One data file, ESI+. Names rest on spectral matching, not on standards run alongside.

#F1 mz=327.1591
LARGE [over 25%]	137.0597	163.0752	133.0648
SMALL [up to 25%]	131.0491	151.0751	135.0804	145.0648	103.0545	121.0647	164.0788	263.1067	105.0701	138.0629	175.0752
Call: [M+H-2H2O]+ of Secoisolariciresinol (C20H26O6); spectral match. c1cc(CC(CO)C(CO)Cc2ccc(O)c(OC)c2)cc(OC)c1O. Elutes at 111 s.
Fragment ions: 103.0545 C8H7+ | 105.0701 C8H9+ | 121.0647 C8H9O+ | 131.0491 C9H7O+ (loss of C11H16O3) | 133.0648 C9H9O+ (loss of C11H14O3) | 135.0804 C9H11O+ (loss of C11H12O3) | 137.0597 C8H9O2+ (loss of C12H14O2) | 145.0648 C10H9O+ (loss of C10H14O3) | 151.0751 C9H11O2+ (loss of C11H12O2) | 163.0752 C10H11O2+ (loss of C10H12O2) | 175.0752 C11H11O2+ (loss of C9H12O2) | 263.1067 C18H15O2+ (loss of C2H8O2)

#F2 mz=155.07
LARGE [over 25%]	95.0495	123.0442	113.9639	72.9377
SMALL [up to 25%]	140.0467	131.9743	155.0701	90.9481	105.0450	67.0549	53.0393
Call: Hydroxytyrosol, C8H10O3, [M+H]+, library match (level 2). SMILES OCCc1ccc(O)c(O)c1. Elutes at 118 s.
Fragment ions: 53.0393 C4H5+ (loss of C4H6O3) | 67.0549 C5H7+ (loss of C3H4O3) | 95.0495 C6H7O+ (loss of C2H4O2) | 123.0442 C7H7O2+ (loss of CH4O) | 140.0467 C7H8O3+• | 155.0701 C8H11O3+ precursor

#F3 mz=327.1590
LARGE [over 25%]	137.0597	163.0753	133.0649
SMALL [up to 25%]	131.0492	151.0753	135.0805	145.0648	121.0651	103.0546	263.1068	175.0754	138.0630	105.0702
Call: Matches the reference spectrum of Secoisolariciresinol. Formula C20H26O6, ion [M+H-2H2O]+, structure COc1cc(CC(CO)C(CO)Cc2ccc(O)c(OC)c2)ccc1O. Elutes at 125 s.
Fragment ions: 103.0546 C8H7+ | 105.0702 C8H9+ | 121.0651 C8H9O+ | 131.0492 C9H7O+ (loss of C11H16O3) | 133.0649 C9H9O+ (loss of C11H14O3) | 135.0805 C9H11O+ (loss of C11H12O3) | 137.0597 C8H9O2+ (loss of C12H14O2) | 145.0648 C10H9O+ (loss of C10H14O3) | 151.0753 C9H11O2+ (loss of C11H12O2) | 163.0753 C10H11O2+ (loss of C10H12O2) | 175.0754 C11H11O2+ (loss of C9H12O2) | 263.1068 C18H15O2+ (loss of C2H8O2)

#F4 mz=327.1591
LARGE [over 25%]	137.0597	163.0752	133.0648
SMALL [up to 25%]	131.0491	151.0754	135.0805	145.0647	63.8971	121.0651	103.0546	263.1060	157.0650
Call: Neutral formula C20H26O6 ([M+H-2H2O]+); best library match Secoisolariciresinol, SMILES COc1cc(CC(CO)C(CO)Cc2ccc(O)c(OC)c2)ccc1O. Stereochemistry is not determined. Belongs to Lignans, neolignans and related compounds > Dibenzylbutane lignans. Elutes at 129 s.
Fragment ions: 103.0546 C8H7+ | 121.0651 C8H9O+ | 131.0491 C9H7O+ (loss of C11H16O3) | 133.0648 C9H9O+ (loss of C11H14O3) | 135.0805 C9H11O+ (loss of C11H12O3) | 137.0597 C8H9O2+ (loss of C12H14O2) | 145.0647 C10H9O+ (loss of C10H14O3) | 151.0754 C9H11O2+ (loss of C11H12O2) | 157.0650 C11H9O+ (loss of C9H14O3) | 163.0752 C10H11O2+ (loss of C10H12O2)

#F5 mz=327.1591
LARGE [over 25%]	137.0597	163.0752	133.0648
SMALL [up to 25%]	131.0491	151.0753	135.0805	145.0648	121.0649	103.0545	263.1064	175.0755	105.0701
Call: [M+H-2H2O]+, C20H26O6, COc1cc(CC(CO)C(CO)Cc2ccc(O)c(OC)c2)ccc1O, Secoisolariciresinol [level 2] Isomers are not excluded. Belongs to Dibenzylbutane lignans. Elutes at 139 s.
Fragment ions: 103.0545 C8H7+ | 105.0701 C8H9+ | 121.0649 C8H9O+ | 131.0491 C9H7O+ (loss of C11H16O3) | 133.0648 C9H9O+ (loss of C11H14O3) | 135.0805 C9H11O+ (loss of C11H12O3) | 137.0597 C8H9O2+ (loss of C12H14O2) | 145.0648 C10H9O+ (loss of C10H14O3) | 151.0753 C9H11O2+ (loss of C11H12O2) | 163.0752 C10H11O2+ (loss of C10H12O2) | 175.0755 C11H11O2+ (loss of C9H12O2) | 263.1064 C18H15O2+ (loss of C2H8O2)

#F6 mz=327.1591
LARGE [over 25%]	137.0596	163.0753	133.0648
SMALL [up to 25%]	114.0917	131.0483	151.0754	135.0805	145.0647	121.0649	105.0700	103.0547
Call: Secoisolariciresinol, C20H26O6, [M+H-2H2O]+, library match (level 2). SMILES COc1cc(CC(CO)C(CO)Cc2ccc(O)c(OC)c2)ccc1O. Compound class: Lignans, neolignans and related compounds / Dibenzylbutane lignans. Elutes at 142 s.
Fragment ions: 103.0547 C8H7+ | 105.0700 C8H9+ | 121.0649 C8H9O+ | 133.0648 C9H9O+ (loss of C11H14O3) | 135.0805 C9H11O+ (loss of C11H12O3) | 137.0596 C8H9O2+ (loss of C12H14O2) | 145.0647 C10H9O+ (loss of C10H14O3) | 151.0754 C9H11O2+ (loss of C11H12O2) | 163.0753 C10H11O2+ (loss of C10H12O2)

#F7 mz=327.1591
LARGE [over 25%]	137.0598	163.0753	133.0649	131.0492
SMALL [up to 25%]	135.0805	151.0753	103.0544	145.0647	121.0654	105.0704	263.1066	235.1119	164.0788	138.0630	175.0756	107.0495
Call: Neutral formula C20H26O6 ([M+H-2H2O]+); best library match Secoisolariciresinol, SMILES COc1cc(CC(CO)C(CO)Cc2ccc(O)c(OC)c2)ccc1O. Elutes at 151 s.
Fragment ions: 103.0544 C8H7+ | 105.0704 C8H9+ | 107.0495 C7H7O+ hydroxybenzyl | 121.0654 C8H9O+ | 131.0492 C9H7O+ (loss of C11H16O3) | 133.0649 C9H9O+ (loss of C11H14O3) | 135.0805 C9H11O+ (loss of C11H12O3) | 137.0598 C8H9O2+ (loss of C12H14O2) | 145.0647 C10H9O+ (loss of C10H14O3) | 151.0753 C9H11O2+ (loss of C11H12O2) | 163.0753 C10H11O2+ (loss of C10H12O2) | 175.0756 C11H11O2+ (loss of C9H12O2) | 235.1119 C17H15O+ (loss of C3H8O3) | 263.1066 C18H15O2+ (loss of C2H8O2)

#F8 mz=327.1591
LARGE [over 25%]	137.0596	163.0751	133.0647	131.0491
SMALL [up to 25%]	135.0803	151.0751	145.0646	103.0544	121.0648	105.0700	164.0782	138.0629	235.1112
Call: Neutral formula C20H26O6 ([M+H-2H2O]+); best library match Secoisolariciresinol, SMILES C(c1ccc(O)c(OC)c1)C(CO)C(CO)Cc1ccc(O)c(OC)c1. Compound class: Lignans, neolignans and related compounds > Dibenzylbutane lignans. Elutes at 157 s.
Fragment ions: 103.0544 C8H7+ | 105.0700 C8H9+ | 121.0648 C8H9O+ | 131.0491 C9H7O+ (loss of C11H16O3) | 133.0647 C9H9O+ (loss of C11H14O3) | 135.0803 C9H11O+ (loss of C11H12O3) | 137.0596 C8H9O2+ (loss of C12H14O2) | 145.0646 C10H9O+ (loss of C10H14O3) | 151.0751 C9H11O2+ (loss of C11H12O2) | 163.0751 C10H11O2+ (loss of C10H12O2) | 235.1112 C17H15O+ (loss of C3H8O3)

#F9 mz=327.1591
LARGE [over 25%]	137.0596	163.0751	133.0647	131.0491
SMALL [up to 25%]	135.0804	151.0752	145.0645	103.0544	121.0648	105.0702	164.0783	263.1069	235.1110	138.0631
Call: Putatively Secoisolariciresinol (C20H26O6, [M+H-2H2O]+): COc1cc(CC(CO)C(CO)Cc2ccc(O)c(OC)c2)ccc1O Regioisomers cannot be ruled out by MS2. (Lignans, neolignans and related compounds / Dibenzylbutane lignans). Elutes at 174 s.
Fragment ions: 103.0544 C8H7+ | 105.0702 C8H9+ | 121.0648 C8H9O+ | 131.0491 C9H7O+ (loss of C11H16O3) | 133.0647 C9H9O+ (loss of C11H14O3) | 135.0804 C9H11O+ (loss of C11H12O3) | 137.0596 C8H9O2+ (loss of C12H14O2) | 145.0645 C10H9O+ (loss of C10H14O3) | 151.0752 C9H11O2+ (loss of C11H12O2) | 163.0751 C10H11O2+ (loss of C10H12O2) | 263.1069 C18H15O2+ (loss of C2H8O2)

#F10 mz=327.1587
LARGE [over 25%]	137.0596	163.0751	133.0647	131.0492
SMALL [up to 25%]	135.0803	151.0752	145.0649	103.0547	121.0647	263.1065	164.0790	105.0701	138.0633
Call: Level 2: Secoisolariciresinol | C20H26O6 | [M+H-2H2O]+ | COc1cc(CC(CO)C(CO)Cc2ccc(O)c(OC)c2)ccc1O. Belongs to Lignans, neolignans and related compounds > Dibenzylbutane lignans. Elutes at 183 s.
Fragment ions: 103.0547 C8H7+ | 105.0701 C8H9+ | 121.0647 C8H9O+ | 131.0492 C9H7O+ (loss of C11H16O3) | 133.0647 C9H9O+ (loss of C11H14O3) | 135.0803 C9H11O+ (loss of C11H12O3) | 137.0596 C8H9O2+ (loss of C12H14O2) | 145.0649 C10H9O+ (loss of C10H14O3) | 151.0752 C9H11O2+ (loss of C11H12O2) | 163.0751 C10H11O2+ (loss of C10H12O2) | 263.1065 C18H15O2+ (loss of C2H8O2)

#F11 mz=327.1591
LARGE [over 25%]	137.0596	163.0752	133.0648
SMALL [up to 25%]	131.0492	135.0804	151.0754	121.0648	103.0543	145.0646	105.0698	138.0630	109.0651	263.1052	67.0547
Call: Level 2: Secoisolariciresinol | C20H26O6 | [M+H-2H2O]+ | COc1cc(CC(CO)C(CO)Cc2ccc(O)c(OC)c2)ccc1O. (Lignans, neolignans and related compounds > Dibenzylbutane lignans). Elutes at 186 s.
Fragment ions: 103.0543 C8H7+ | 105.0698 C8H9+ | 109.0651 C7H9O+ | 121.0648 C8H9O+ | 131.0492 C9H7O+ (loss of C11H16O3) | 133.0648 C9H9O+ (loss of C11H14O3) | 135.0804 C9H11O+ (loss of C11H12O3) | 137.0596 C8H9O2+ (loss of C12H14O2) | 145.0646 C10H9O+ (loss of C10H14O3) | 151.0754 C9H11O2+ (loss of C11H12O2) | 163.0752 C10H11O2+ (loss of C10H12O2)

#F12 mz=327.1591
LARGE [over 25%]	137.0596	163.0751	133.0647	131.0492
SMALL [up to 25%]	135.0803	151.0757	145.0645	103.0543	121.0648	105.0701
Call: [M+H-2H2O]+, C20H26O6, COc1cc(CC(CO)C(CO)Cc2ccc(O)c(OC)c2)ccc1O, Secoisolariciresinol [level 2]. Class: Dibenzylbutane lignans. Elutes at 196 s.
Fragment ions: 103.0543 C8H7+ | 105.0701 C8H9+ | 121.0648 C8H9O+ | 131.0492 C9H7O+ (loss of C11H16O3) | 133.0647 C9H9O+ (loss of C11H14O3) | 135.0803 C9H11O+ (loss of C11H12O3) | 137.0596 C8H9O2+ (loss of C12H14O2) | 145.0645 C10H9O+ (loss of C10H14O3) | 151.0757 C9H11O2+ (loss of C11H12O2) | 163.0751 C10H11O2+ (loss of C10H12O2)

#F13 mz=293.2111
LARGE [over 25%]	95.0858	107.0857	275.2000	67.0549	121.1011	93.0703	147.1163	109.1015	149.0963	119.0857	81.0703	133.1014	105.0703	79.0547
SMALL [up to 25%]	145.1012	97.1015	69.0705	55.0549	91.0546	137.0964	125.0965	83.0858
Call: [M+H-H2O]+ of FA 18:3;O2, C18H30O4; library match, given at the level the spectrum supports. The places of the oxygens and of any double bond are not determined. Elutes at 196 s.
Fragment ions: 55.0549 C4H7+ | 67.0549 C5H7+ | 69.0705 C5H9+ | 79.0547 C6H7+ | 81.0703 C6H9+ | 83.0858 C6H11+ | 91.0546 C7H7+ | 93.0703 C7H9+ | 95.0858 C7H11+ (loss of C11H18O3) | 97.1015 C7H13+ (loss of C11H16O3) | 105.0703 C8H9+ (loss of C10H20O3) | 107.0857 C8H11+ (loss of C10H18O3) | 109.1015 C8H13+ (loss of C10H16O3) | 119.0857 C9H11+ (loss of C9H18O3) | 125.0965 C8H13O+ (loss of C10H16O2) | 137.0964 C9H13O+ (loss of C9H16O2) | 149.0963 C10H13O+ (loss of C8H16O2) | 275.2000 C18H27O2+ (loss of H2O)

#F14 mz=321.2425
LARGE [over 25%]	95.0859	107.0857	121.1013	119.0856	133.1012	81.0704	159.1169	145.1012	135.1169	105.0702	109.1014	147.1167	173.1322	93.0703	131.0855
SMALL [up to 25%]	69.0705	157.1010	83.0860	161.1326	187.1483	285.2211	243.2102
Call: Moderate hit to Grindelic acid, CC1=CCC2C(C)(C)CCCC2(C)C12CCC(C)(CC(=O)O)O2; C20H32O3 as [M+H]+. The formula is firmer than the structure. The isomer CC1=CCC(C(C)(C)O)CCC(C)=CCCC(C(=O)O)=CCC1 fits about as well. Belongs to Prenol lipids. Elutes at 208 s.
Fragment ions: 69.0705 C5H9+ | 81.0704 C6H9+ | 83.0860 C6H11+ | 93.0703 C7H9+ | 95.0859 C7H11+ | 105.0702 C8H9+ | 107.0857 C8H11+ | 109.1014 C8H13+ | 119.0856 C9H11+ | 131.0855 C10H11+ (loss of C10H22O3) | 157.1010 C12H13+ (loss of C8H20O3) | 173.1322 C13H17+ (loss of C7H16O3) | 187.1483 C14H19+ (loss of C6H14O3)

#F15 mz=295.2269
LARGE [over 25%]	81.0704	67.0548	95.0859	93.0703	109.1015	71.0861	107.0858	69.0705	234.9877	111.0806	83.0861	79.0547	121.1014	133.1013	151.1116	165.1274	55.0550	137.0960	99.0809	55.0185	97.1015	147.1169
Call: [M+H]+ of FA 18:3;O, C18H30O3; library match, given at the level the spectrum supports. Belongs to fatty acid. Elutes at 216 s.
Fragment ions: 55.0550 C4H7+ | 67.0548 C5H7+ | 69.0705 C5H9+ | 71.0861 C5H11+ | 79.0547 C6H7+ | 81.0704 C6H9+ | 83.0861 C6H11+ | 93.0703 C7H9+ | 95.0859 C7H11+ | 97.1015 C7H13+ (loss of C11H18O3) | 99.0809 C6H11O+ (loss of C12H20O2) | 107.0858 C8H11+ (loss of C10H20O3) | 109.1015 C8H13+ (loss of C10H18O3) | 137.0960 C9H13O+ (loss of C9H18O2) | 151.1116 C10H15O+ (loss of C8H16O2) | 165.1274 C11H17O+ (loss of C7H14O2)

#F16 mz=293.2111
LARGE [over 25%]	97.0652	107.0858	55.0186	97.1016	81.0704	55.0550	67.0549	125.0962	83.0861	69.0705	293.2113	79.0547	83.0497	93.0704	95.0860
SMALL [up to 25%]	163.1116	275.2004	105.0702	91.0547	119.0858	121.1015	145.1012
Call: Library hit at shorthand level: FA 18:3;O2 | C18H30O4 | [M+H-H2O]+. Elutes at 225 s.
Fragment ions: 55.0186 C3H3O+ | 55.0550 C4H7+ | 67.0549 C5H7+ | 69.0705 C5H9+ | 79.0547 C6H7+ | 81.0704 C6H9+ | 83.0497 C5H7O+ | 83.0861 C6H11+ | 91.0547 C7H7+ | 93.0704 C7H9+ | 95.0860 C7H11+ (loss of C11H18O3) | 97.0652 C6H9O+ (loss of C12H20O2) | 97.1016 C7H13+ (loss of C11H16O3) | 105.0702 C8H9+ (loss of C10H20O3) | 107.0858 C8H11+ (loss of C10H18O3) | 119.0858 C9H11+ (loss of C9H18O3) | 125.0962 C8H13O+ (loss of C10H16O2) | 163.1116 C11H15O+ (loss of C7H14O2) | 275.2004 C18H27O2+ (loss of H2O) | 293.2113 C18H29O3+ precursor

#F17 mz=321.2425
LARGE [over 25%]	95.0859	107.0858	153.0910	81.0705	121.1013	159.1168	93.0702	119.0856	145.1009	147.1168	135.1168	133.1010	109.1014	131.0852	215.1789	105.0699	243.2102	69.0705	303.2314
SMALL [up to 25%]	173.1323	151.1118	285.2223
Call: Tentative: 6-Oxocativic acid (C20H32O3, [M+H]+), CC1=CC(=O)C2C(C)(C)CCCC2(C)C1CCC(C)CC(=O)O, or a close isomer. Could also be CC1=C(CCC(C)CC(=O)O)C2(C)CCCC(C)(C)C2C(=O)C1. Elutes at 232 s.
Fragment ions: 81.0705 C6H9+ | 93.0702 C7H9+ | 95.0859 C7H11+ | 105.0699 C8H9+ | 107.0858 C8H11+ | 109.1014 C8H13+ | 119.0856 C9H11+ | 131.0852 C10H11+ (loss of C10H22O3) | 151.1118 C10H15O+ (loss of C10H18O2) | 173.1323 C13H17+ (loss of C7H16O3) | 285.2223 C20H29O+ (loss of 2 H2O) | 303.2314 C20H31O2+ (loss of H2O)

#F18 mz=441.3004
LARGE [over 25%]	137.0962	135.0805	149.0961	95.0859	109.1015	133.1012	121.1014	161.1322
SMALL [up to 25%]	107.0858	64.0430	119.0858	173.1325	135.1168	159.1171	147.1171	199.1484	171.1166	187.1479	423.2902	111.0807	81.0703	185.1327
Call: Not annotated. Elutes at 234 s.

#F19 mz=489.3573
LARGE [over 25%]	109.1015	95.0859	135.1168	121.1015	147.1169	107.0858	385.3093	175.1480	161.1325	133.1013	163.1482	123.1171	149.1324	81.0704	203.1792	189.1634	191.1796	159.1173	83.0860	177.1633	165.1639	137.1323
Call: Not annotated. Elutes at 236 s.

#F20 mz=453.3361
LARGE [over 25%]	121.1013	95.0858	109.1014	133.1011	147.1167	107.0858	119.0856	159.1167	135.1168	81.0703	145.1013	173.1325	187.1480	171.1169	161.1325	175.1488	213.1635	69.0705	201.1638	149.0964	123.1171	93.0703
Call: Unassigned. Elutes at 240 s.

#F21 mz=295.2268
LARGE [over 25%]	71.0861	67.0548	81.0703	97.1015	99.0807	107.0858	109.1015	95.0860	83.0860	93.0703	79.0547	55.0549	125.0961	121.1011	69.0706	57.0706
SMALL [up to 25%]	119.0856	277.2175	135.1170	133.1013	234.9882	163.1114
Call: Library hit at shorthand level: FA 18:3;O | C18H30O3 | [M+H]+. The places of the oxygens and of any double bond are not determined. (fatty acid). Elutes at 244 s.
Fragment ions: 55.0549 C4H7+ | 57.0706 C4H9+ | 67.0548 C5H7+ | 69.0706 C5H9+ | 71.0861 C5H11+ | 79.0547 C6H7+ | 81.0703 C6H9+ | 83.0860 C6H11+ | 93.0703 C7H9+ | 95.0860 C7H11+ | 97.1015 C7H13+ (loss of C11H18O3) | 99.0807 C6H11O+ (loss of C12H20O2) | 107.0858 C8H11+ (loss of C10H20O3) | 109.1015 C8H13+ (loss of C10H18O3) | 119.0856 C9H11+ (loss of C9H20O3) | 125.0961 C8H13O+ (loss of C10H18O2) | 163.1114 C11H15O+ (loss of C7H16O2) | 277.2175 C18H29O2+ (loss of H2O)

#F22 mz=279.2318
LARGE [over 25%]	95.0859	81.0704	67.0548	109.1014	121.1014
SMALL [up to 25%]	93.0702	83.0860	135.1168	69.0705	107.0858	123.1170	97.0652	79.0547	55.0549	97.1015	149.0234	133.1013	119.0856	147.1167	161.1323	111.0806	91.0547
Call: C18H32O3, seen as [M+H-H2O]+: FA 18:2;O. Elutes at 245 s.
Fragment ions: 55.0549 C4H7+ | 67.0548 C5H7+ | 69.0705 C5H9+ | 79.0547 C6H7+ | 81.0704 C6H9+ (loss of C12H22O2) | 83.0860 C6H11+ (loss of C12H20O2) | 91.0547 C7H7+ (loss of C11H24O2) | 93.0702 C7H9+ (loss of C11H22O2) | 95.0859 C7H11+ (loss of C11H20O2) | 97.0652 C6H9O+ (loss of C12H22O) | 97.1015 C7H13+ (loss of C11H18O2) | 107.0858 C8H11+ (loss of C10H20O2) | 109.1014 C8H13+ (loss of C10H18O2) | 111.0806 C7H11O+ (loss of C11H20O) | 119.0856 C9H11+ (loss of C9H20O2)

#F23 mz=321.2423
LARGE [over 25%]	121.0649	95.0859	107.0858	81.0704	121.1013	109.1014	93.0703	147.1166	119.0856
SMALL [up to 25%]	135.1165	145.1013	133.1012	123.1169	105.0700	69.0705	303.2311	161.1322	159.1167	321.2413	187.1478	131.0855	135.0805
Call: C20H32O3, [M+H]+: 6-Oxocativic acid or an isomer (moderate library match). CC1=CC(=O)C2C(C)(C)CCCC2(C)C1CCC(C)CC(=O)O The spectrum does not separate it from CC1=C(CCC(C)CC(=O)O)C2(C)CCCC(C)(C)C2C(=O)C1. Elutes at 250 s.
Fragment ions: 81.0704 C6H9+ | 93.0703 C7H9+ | 95.0859 C7H11+ | 105.0700 C8H9+ | 107.0858 C8H11+ | 109.1014 C8H13+ | 119.0856 C9H11+ | 121.0649 C8H9O+ | 131.0855 C10H11+ (loss of C10H22O3) | 135.0805 C9H11O+ (loss of C11H22O2) | 187.1478 C14H19+ (loss of C6H14O3) | 321.2413 C20H33O3+ precursor

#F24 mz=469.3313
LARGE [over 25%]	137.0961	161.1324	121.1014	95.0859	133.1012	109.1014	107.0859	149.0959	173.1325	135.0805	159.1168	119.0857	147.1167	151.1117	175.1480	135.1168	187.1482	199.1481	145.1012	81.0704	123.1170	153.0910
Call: C30H44O4, [M+H]+: CC1(C(=O)O)CCC2(C)CCC3(C)C(=C2C1)CC(=O)C1C2(C)CCC(=O)C(C)(C)C2CCC13C or an isomer (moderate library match). Elutes at 252 s.
Fragment ions: 81.0704 C6H9+ | 95.0859 C7H11+ | 107.0859 C8H11+ | 109.1014 C8H13+ | 119.0857 C9H11+ | 135.0805 C9H11O+ | 137.0961 C9H13O+ | 149.0959 C10H13O+ | 173.1325 C13H17+ | 175.1480 C13H19+ | 187.1482 C14H19+ | 199.1481 C15H19+

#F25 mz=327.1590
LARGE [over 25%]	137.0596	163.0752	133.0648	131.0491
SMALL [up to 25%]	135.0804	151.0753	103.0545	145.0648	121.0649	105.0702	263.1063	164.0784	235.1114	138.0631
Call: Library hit: Secoisolariciresinol; C20H26O6; [M+H-2H2O]+; COc1cc(CC(CO)C(CO)Cc2ccc(O)c(OC)c2)ccc1O. Elutes at 252 s.
Fragment ions: 103.0545 C8H7+ | 105.0702 C8H9+ | 121.0649 C8H9O+ | 131.0491 C9H7O+ (loss of C11H16O3) | 133.0648 C9H9O+ (loss of C11H14O3) | 135.0804 C9H11O+ (loss of C11H12O3) | 137.0596 C8H9O2+ (loss of C12H14O2) | 145.0648 C10H9O+ (loss of C10H14O3) | 151.0753 C9H11O2+ (loss of C11H12O2) | 163.0752 C10H11O2+ (loss of C10H12O2) | 235.1114 C17H15O+ (loss of C3H8O3) | 263.1063 C18H15O2+ (loss of C2H8O2)

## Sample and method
Species: Euphorbiaceae
Acquired on: Q-Exactive Plus
Preparation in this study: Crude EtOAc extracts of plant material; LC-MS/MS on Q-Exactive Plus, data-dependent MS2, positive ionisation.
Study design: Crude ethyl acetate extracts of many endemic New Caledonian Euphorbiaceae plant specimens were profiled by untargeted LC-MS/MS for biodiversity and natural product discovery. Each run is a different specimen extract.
Method: Q-Exactive Plus, ddMS2, positive mode
Setting: New Caledonia
Extract: ethyl acetate
Material: plant crude extract
Dataset: New Caledonian Euphorbiaceae part2
